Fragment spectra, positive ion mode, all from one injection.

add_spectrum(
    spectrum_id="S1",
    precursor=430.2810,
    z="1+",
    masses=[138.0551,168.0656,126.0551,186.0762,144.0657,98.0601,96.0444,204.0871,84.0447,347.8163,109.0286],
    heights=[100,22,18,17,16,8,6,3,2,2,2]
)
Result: The ion is C22H40NO7+. Likely class: Organooxygen compounds. tR 9.9 min.
Chance of each structure for C22H41NO8 [M+H-H2O]+: CCCCCCCCCCCC(O)CC(=O)OC1C(O)C(CO)OC(O)C1NC(C)=O, p=0.09 | something else, p=0.91

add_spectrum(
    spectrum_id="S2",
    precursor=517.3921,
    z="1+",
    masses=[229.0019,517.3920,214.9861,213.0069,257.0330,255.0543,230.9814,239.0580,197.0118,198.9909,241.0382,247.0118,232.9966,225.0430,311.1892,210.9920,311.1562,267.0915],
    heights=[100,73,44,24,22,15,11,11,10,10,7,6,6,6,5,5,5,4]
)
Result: Not annotated. tR 9.2 min.

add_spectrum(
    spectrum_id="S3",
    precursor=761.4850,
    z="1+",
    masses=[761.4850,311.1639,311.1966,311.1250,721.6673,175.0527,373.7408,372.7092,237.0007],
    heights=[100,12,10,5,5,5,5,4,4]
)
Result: Not annotated. tR 9.4 min.

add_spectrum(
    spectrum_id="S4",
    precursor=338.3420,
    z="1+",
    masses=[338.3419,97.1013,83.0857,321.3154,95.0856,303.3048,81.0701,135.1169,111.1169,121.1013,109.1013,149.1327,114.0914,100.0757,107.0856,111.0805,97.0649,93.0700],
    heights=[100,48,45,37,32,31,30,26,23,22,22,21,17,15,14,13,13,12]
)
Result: Fragments: 97.1013 C7H13+, 83.0857 C6H11+. The ion is C22H44NO+. Likely class: Fatty Acyls. Possibly formed in the source. tR 7.9 min.

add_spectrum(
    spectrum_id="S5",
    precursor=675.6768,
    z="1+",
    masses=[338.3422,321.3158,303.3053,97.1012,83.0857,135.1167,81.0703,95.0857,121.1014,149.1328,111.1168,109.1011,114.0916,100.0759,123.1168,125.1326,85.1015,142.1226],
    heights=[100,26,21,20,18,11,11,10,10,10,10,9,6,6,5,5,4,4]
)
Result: Peaks explained: 338.3422 C22H44NO+, 321.3158 C22H41O+. The ion is C44H87N2O2+. Likely class: Fatty Acyls. tR 7.9 min.

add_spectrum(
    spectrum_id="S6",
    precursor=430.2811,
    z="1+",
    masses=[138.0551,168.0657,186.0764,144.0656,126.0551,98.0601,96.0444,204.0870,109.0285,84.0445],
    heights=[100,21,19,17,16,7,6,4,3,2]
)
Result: Peaks explained: 186.0764 C8H12NO4+, 168.0657 C8H10NO3+, 138.0551 C7H8NO2+. The ion is C22H40NO7+. Likely class: Organooxygen compounds. tR 10.1 min.
Chance of each structure for C22H41NO8 [M+H-H2O]+: CCCCCCCCCCCC(O)CC(=O)OC1C(O)C(CO)OC(O)C1NC(C)=O, p=0.09 | something else, p=0.91

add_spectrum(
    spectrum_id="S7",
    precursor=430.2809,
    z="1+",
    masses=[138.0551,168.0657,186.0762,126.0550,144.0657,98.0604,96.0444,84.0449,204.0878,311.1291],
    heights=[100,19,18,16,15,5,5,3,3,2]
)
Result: Fragments: 186.0762 C8H12NO4+, 168.0657 C8H10NO3+, 138.0551 C7H8NO2+, 126.0550 C6H8NO2+. The ion is C22H40NO7+. Likely class: Organooxygen compounds. tR 10.2 min.
Chance of each structure for C22H41NO8 [M+H-H2O]+: CCCCCCCCCCCC(O)CC(=O)OC1C(O)C(CO)OC(O)C1NC(C)=O, p=0.09 | something else, p=0.91

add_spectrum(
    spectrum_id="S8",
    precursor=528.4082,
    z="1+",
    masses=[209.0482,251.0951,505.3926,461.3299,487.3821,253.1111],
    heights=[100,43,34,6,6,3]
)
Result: No confident match or formula. tR 8.2 min.

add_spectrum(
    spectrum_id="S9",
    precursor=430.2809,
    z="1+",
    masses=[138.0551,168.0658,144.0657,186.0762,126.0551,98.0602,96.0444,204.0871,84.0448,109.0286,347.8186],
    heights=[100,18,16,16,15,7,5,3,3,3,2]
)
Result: Fragments: 168.0658 C8H10NO3+, 144.0657 C6H10NO3+, 138.0551 C7H8NO2+. The ion is C22H40NO7+. Likely class: Organooxygen compounds. tR 10.0 min.
Chance of each structure for C22H41NO8 [M+H-H2O]+: CCCCCCCCCCCC(O)CC(=O)OC1C(O)C(CO)OC(O)C1NC(C)=O, p=0.09 | something else, p=0.91

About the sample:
Organism or sample type: Escherichia coli
MS platform: Q Exactive
Preparation in this study: Culture extracts and standards analysed by LC-MS on a Q Exactive, native mode or chelomics mode with post-column metal (Fe, Cu, Zn) addition.
Method: chelomics with zinc
Treatment: domoic acid
Strain: Nissle
Material: culture extract
Data set: 01212021 Chelomics-versus-native-metabolomics benchmarking data
Repository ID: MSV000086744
